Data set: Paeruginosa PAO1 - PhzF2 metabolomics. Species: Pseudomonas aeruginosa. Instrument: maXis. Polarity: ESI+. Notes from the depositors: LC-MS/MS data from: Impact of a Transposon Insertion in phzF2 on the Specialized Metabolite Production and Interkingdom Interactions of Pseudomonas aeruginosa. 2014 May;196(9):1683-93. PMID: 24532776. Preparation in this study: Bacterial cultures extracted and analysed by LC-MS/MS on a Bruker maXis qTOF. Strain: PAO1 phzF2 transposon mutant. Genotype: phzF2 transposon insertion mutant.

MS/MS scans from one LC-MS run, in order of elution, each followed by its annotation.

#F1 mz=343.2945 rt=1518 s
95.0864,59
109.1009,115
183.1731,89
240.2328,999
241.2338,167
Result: Ion formula C19H39N2O3+; adduct and structure open. Class: Carboxylic acids and derivatives.
Fragment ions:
  240.2328 C15H30NO+
  183.1731 C12H23O+
  109.1009 C8H13+
  95.0864 C7H11+

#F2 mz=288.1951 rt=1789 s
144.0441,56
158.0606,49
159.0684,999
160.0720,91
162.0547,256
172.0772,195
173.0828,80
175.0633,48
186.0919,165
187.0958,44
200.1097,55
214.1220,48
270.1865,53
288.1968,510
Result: Ion formula C18H26NO2+; adduct and structure open. Class: Quinolines and derivatives.
Fragment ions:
  288.1968 C18H26NO2+ precursor
  270.1865 C18H24NO+ (loss of H2O)
  214.1220 C14H16NO+ (loss of C4H10O)
  186.0919 C12H12NO+
  172.0772 C11H10NO+
  162.0547 C9H8NO2+
  158.0606 C10H8NO+
  144.0441 C9H6NO+

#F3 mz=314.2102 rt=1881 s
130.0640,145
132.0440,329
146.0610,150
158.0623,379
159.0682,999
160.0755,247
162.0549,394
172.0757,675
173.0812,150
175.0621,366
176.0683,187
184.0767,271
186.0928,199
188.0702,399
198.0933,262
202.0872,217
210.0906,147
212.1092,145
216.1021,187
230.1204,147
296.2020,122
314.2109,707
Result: C20H28NO2+; most likely C20H27NO2 as [M+H]+. No structure assigned. Class: Quinolines and derivatives.
Fragment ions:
  314.2109 C20H28NO2+ precursor
  296.2020 C20H26NO+ (loss of H2O)
  216.1021 C13H14NO2+ (loss of C7H14)
  212.1092 C14H14NO+
  202.0872 C12H12NO2+
  198.0933 C13H12NO+
  188.0702 C11H10NO2+
  186.0928 C12H12NO+
  184.0767 C12H10NO+
  172.0757 C11H10NO+
  162.0549 C9H8NO2+
  160.0755 C10H10NO+
  146.0610 C9H8NO+
  132.0440 C8H6NO+
  130.0640 C9H8N+
Candidates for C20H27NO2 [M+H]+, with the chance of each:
  2-((Z)-undec-4'-enyl)-4-hydroxyquinoline N-oxide, CCCCCCC=CCCCc1cc(O)c2ccccc2[n+]1[O-], p=30%
  none of these, p=70%

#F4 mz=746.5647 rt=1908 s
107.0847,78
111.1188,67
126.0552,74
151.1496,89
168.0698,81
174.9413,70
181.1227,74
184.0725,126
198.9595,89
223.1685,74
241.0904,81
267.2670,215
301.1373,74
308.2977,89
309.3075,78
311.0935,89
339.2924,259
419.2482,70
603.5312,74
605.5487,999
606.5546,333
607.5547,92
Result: Ion formula C41H81NO8P+; adduct and structure open. Class: Glycerophospholipids.
Fragment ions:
  605.5487 C39H73O4+
  308.2977 C20H38NO+
  267.2670 C18H35O+
  223.1685 C14H23O2+
  184.0725 C5H15NO4P+
  181.1227 C11H17O2+
  174.9413 C4O6P+
  151.1496 C11H19+
  126.0552 C6H8NO2+
  107.0847 C8H11+

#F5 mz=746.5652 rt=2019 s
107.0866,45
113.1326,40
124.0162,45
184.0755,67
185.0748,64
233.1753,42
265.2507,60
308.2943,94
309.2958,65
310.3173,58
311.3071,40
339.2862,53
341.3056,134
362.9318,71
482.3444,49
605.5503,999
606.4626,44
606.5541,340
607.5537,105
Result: Ion formula C41H81NO8P+; adduct and structure open. Class: Glycerophospholipids.
Fragment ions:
  605.5503 C39H73O4+
  341.3056 C21H41O3+
  308.2943 C20H38NO+
  265.2507 C18H33O+
  233.1753 C12H25O4+
  184.0755 C12H10NO+
  124.0162 C2H7NO3P+
  113.1326 C8H17+
  107.0866 C8H11+

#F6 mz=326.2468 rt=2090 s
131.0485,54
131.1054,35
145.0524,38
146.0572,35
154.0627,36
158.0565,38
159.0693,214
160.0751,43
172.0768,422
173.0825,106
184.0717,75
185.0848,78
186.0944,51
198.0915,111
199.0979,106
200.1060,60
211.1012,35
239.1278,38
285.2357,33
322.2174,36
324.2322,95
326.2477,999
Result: C22H32NO+; most likely C22H31NO as [M+H]+. No structure assigned. Class: Quinolines and derivatives.
Fragment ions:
  326.2477 C22H32NO+ precursor
  200.1060 C13H14NO+
  198.0915 C13H12NO+
  172.0768 C11H10NO+
  131.0485 C9H7O+
Candidates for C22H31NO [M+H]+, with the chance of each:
  2-[(E)-tridec-4-enyl]-1H-quinolin-4-one, CCCCCCCCC=CCCCc1cc(=O)c2ccccc2[nH]1, p=30%
  none of these, p=70%

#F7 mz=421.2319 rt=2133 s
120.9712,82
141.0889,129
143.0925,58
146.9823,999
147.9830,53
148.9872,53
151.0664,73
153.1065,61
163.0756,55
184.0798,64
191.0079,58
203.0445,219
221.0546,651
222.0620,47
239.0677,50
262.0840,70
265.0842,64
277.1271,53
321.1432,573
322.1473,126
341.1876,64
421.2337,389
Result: Ion formula C18H39NaO7P+; adduct and structure open.
Fragment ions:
  421.2337 C18H39NaO7P+ precursor
  321.1432 C12H27NaO6P+
  221.0546 C6H15NaO5P+
  203.0445 C6H13NaO4P+
  191.0079 C4H9NaO5P+
  163.0756 C10H11O2+
  146.9823 C2H5NaO4P+
  141.0889 C6H14NaO2+

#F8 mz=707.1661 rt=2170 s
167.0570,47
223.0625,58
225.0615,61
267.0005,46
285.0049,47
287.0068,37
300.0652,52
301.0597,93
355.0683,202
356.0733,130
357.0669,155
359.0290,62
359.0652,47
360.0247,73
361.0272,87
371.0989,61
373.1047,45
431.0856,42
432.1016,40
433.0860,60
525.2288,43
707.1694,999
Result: Unknown.

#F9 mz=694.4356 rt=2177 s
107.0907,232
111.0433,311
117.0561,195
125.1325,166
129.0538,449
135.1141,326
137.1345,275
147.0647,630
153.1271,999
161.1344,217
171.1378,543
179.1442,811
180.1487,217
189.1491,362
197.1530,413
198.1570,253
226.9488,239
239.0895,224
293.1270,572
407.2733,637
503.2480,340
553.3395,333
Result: Ion formula C34H64NO13+; adduct and structure open. Class: Fatty Acyls.
Fragment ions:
  239.0895 C12H15O5+
  197.1530 C12H21O2+
  189.1491 C10H21O3+
  179.1442 C12H19O+
  171.1378 C10H19O2+
  153.1271 C10H17O+
  147.0647 C6H11O4+
  129.0538 C6H9O3+
  125.1325 C9H17+
  117.0561 C5H9O3+
  111.0433 C6H7O2+
